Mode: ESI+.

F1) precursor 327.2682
- 81.0703=61 (C6H9+)
- 93.0703=36
- 95.0856=147 (C7H11+)
- 105.0701=76 (C8H9+)
- 107.0855=185 (C8H11+)
- 119.0860=45 (C9H11+)
- 121.1020=75 (C9H13+)
- 147.1171=192 (C11H15+)
- 149.1322=67 (C11H17+)
- 157.1016=40 (C12H13+)
- 159.1168=93 (C12H15+)
- 161.1324=198 (C12H17+)
- 163.1491=37 (C12H19+)
- 173.1331=39 (C13H17+)
- 192.8779=37
- 201.1640=206 (C15H21+)
- 202.0834=174
- 213.1647=71 (C16H21+)
- 215.1797=923 (C16H23+)
- 216.1832=57
- 309.2573=365 (C23H33+ (H2O lost))
- 327.2682=999 (C23H35O+ precursor)
What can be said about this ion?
The ion is C23H35O+. Class: Steroids and steroid derivatives. It comes off at 5.1 min.

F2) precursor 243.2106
- 67.0548=24 (C5H7+)
- 69.0700=21 (C5H9+)
- 79.0544=20 (C6H7+)
- 81.0699=84 (C6H9+)
- 91.0538=21 (C7H7+)
- 93.0699=64 (C7H9+)
- 95.0853=145 (C7H11+)
- 105.0701=36 (C8H9+)
- 107.0856=80 (C8H11+)
- 109.1013=93 (C8H13+)
- 119.0858=27 (C9H11+)
- 121.1014=93 (C9H13+)
- 130.8984=15
- 131.0856=70 (C10H11+)
- 133.1011=91 (C10H13+)
- 135.1168=170 (C10H15+)
- 145.1013=29 (C11H13+ (C7H14 lost))
- 147.1167=178 (C11H15+ (C7H12 lost))
- 149.1328=68 (C11H17+ (C7H10 lost))
- 159.1170=68 (C12H15+ (C6H12 lost))
- 161.1329=142 (C12H17+ (C6H10 lost))
- 173.1325=119 (C13H17+ (C5H10 lost))
- 187.1479=150 (C14H19+ (C4H8 lost))
- 201.1641=76 (C15H21+ (C3H6 lost))
- 243.2110=999 (C18H27+ precursor)
Which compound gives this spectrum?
The ion is C18H27+. It comes off at 5.3 min.

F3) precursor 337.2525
- 81.0698=64 (C6H9+)
- 93.0695=75 (C7H9+)
- 109.1010=65 (C8H13+)
- 145.1017=86 (C11H13+)
- 159.1170=123 (C12H15+)
- 164.1202=66 (C11H16O+•)
- 172.1214=79
- 203.9707=63
- 226.9599=76
- 319.2413=367 (C24H31+ (H2O lost))
- 337.2530=999 (C24H33O+ precursor)
What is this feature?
The ion is C24H33O+. Possibly formed in the source. It comes off at 4.7 min.

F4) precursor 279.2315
- 55.0547=52 (C4H7+)
- 67.0546=610 (C5H7+)
- 69.0703=61 (C5H9+)
- 79.0544=41 (C6H7+)
- 80.9481=55
- 81.0701=999 (C6H9+)
- 93.0699=69 (C7H9+)
- 95.0855=957 (C7H11+)
- 107.0854=86 (C8H11+)
- 109.1012=382 (C8H13+)
- 121.1015=84 (C9H13+)
- 123.1167=264 (C9H15+)
- 135.1173=68 (C10H15+)
- 137.1325=105 (C10H17+)
- 149.1321=52 (C11H17+)
- 173.1324=161
- 219.0575=48
- 223.1717=38
- 261.2220=82 (C18H29O+ (H2O lost))
- 274.3419=47
- 279.2318=387 (C18H31O2+ precursor)
What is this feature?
The ion is C18H31O2+. Class: Fatty Acyls. It comes off at 4.8 min.

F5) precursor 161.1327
- 67.0547=42 (C5H7+ (C7H10 lost))
- 81.0701=76 (C6H9+ (C6H8 lost))
- 84.9598=61
- 91.0542=247 (C7H7+ (C5H10 lost))
- 105.0699=520 (C8H9+ (C4H8 lost))
- 111.9507=38
- 119.0857=533 (C9H11+ (C3H6 lost))
- 119.9571=168
- 133.1007=391 (C10H13+ (C2H4 lost))
- 137.9672=43
- 138.0344=50
- 161.1327=999 (C12H17+ precursor)
What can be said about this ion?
The ion is C12H17+. It comes off at 5.0 min.

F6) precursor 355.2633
- 67.0546=27
- 81.0700=61 (C6H9+)
- 93.0699=36
- 95.0856=57 (C7H11+)
- 105.0699=31
- 107.0856=69 (C8H11+)
- 109.1012=69 (C8H13+)
- 119.0855=40
- 121.1011=59 (C9H13+)
- 131.0855=24
- 133.1012=43 (C10H13+)
- 135.1171=34
- 145.1012=595 (C11H13+)
- 146.1047=47
- 147.1167=86 (C11H15+)
- 149.1325=249 (C11H17+)
- 159.1170=72 (C12H15+)
- 161.1326=60 (C12H17+)
- 163.1484=45 (C12H19+)
- 173.1327=26
- 185.1326=28
- 187.1485=31
- 199.1482=118 (C15H19+)
- 201.1639=62 (C15H21+)
- 213.1639=92 (C16H21+)
- 215.1795=59 (C16H23+)
- 227.1440=32
- 227.1797=67 (C17H23+)
- 245.1536=68 (C16H21O2+)
- 259.1685=42 (C17H23O2+ (C7H12 lost))
- 309.2573=999 (C23H33+ (CH2O2 lost))
- 310.2607=169
- 319.2422=33
- 337.2526=107 (C24H33O+ (H2O lost))
- 338.2573=27
- 355.2634=751 (C24H35O2+ precursor)
Which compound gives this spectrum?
The ion is C24H35O2+. Class: Steroids and steroid derivatives. It comes off at 5.4 min.

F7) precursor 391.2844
- 55.0551=38
- 81.0701=44 (C6H9+)
- 94.9018=35
- 95.0857=52 (C7H11+)
- 107.0857=146 (C8H11+)
- 109.1015=88 (C8H13+)
- 119.0859=62 (C9H11+)
- 121.1016=62 (C9H13+)
- 131.0868=39
- 133.1010=69 (C10H13+)
- 145.1011=570 (C11H13+)
- 147.1173=81 (C11H15+)
- 149.1331=216 (C11H17+)
- 159.1169=53 (C12H15+)
- 161.1339=63
- 180.0759=37
- 199.1488=171 (C15H19+)
- 213.1640=58 (C16H21+)
- 215.1805=133 (C16H23+)
- 219.1380=41
- 255.1741=40
- 261.7537=42
- 273.1882=44
- 309.2573=999 (C23H33+ (CH6O4 lost))
- 310.2616=196
- 319.2422=74 (C24H31+ (H8O4 lost))
- 337.2533=251 (C24H33O+ (3 H2O lost))
- 355.2628=547 (C24H35O2+ (2 H2O lost))
- 356.2663=81
- 367.8935=40
- 373.2759=266
- 374.2809=49
Best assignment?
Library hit: 12-Ketolithocholic acid; C24H38O4; [M+H]+; CC(CCC(=O)O)C1CCC2C3CCC4CC(O)CCC4(C)C3CC(=O)C12C. Compound class: Steroids and steroid derivatives. It comes off at 5.4 min.

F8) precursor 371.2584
- 55.0549=57 (C4H7+)
- 81.0701=225 (C6H9+)
- 85.0652=49
- 93.0701=91 (C7H9+)
- 95.0856=230 (C7H11+)
- 101.0598=60 (C5H9O2+)
- 105.0700=106 (C8H9+)
- 107.0858=87 (C8H11+)
- 119.0853=79 (C9H11+)
- 121.1014=76 (C9H13+)
- 123.0804=54 (C8H11O+)
- 131.0858=97 (C10H11+)
- 133.1013=81 (C10H13+)
- 135.1168=84 (C10H15+)
- 145.1012=60 (C11H13+)
- 147.1166=207 (C11H15+)
- 152.0583=56
- 157.1013=261 (C12H13+)
- 159.1169=269 (C12H15+)
- 161.1332=82 (C12H17+)
- 177.1275=63 (C12H17O+)
- 183.1174=70 (C14H15+)
- 187.1479=60 (C14H19+)
- 197.1329=104 (C15H17+)
- 199.1486=99 (C15H19+)
- 207.1386=73 (C13H19O2+)
- 211.1489=65 (C16H19+)
- 213.1642=78 (C16H21+)
- 253.1954=106 (C19H25+)
- 255.9999=52
- 283.0092=60
- 317.2278=69
- 335.2365=265 (C24H31O+ (2 H2O lost))
- 353.2475=912 (C24H33O2+ (H2O lost))
- 354.2510=62
- 371.2581=999 (C24H35O3+ precursor)
Identity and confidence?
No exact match. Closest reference: Muricholic acid, CC(CCC(=O)O)C1CCC2C3C(O)C(O)C4CC(O)CCC4(C)C3CCC12C ([M+H-2H2O]+ 373.2737), shifted by -2.0157 (-H2). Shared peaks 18, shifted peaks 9. Ion formula C24H35O3+. The formula is firmer than the structure. It comes off at 4.7 min.

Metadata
Organism or sample type: Rattus
Acquired on: Q Exactive
Preparation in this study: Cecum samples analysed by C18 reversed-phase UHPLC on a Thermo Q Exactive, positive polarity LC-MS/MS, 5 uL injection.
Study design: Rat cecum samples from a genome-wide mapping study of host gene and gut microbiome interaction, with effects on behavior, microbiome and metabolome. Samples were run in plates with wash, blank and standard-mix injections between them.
Material: cecum
Method: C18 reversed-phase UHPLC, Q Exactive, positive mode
Study: SEED - Rat Cecum
Accession: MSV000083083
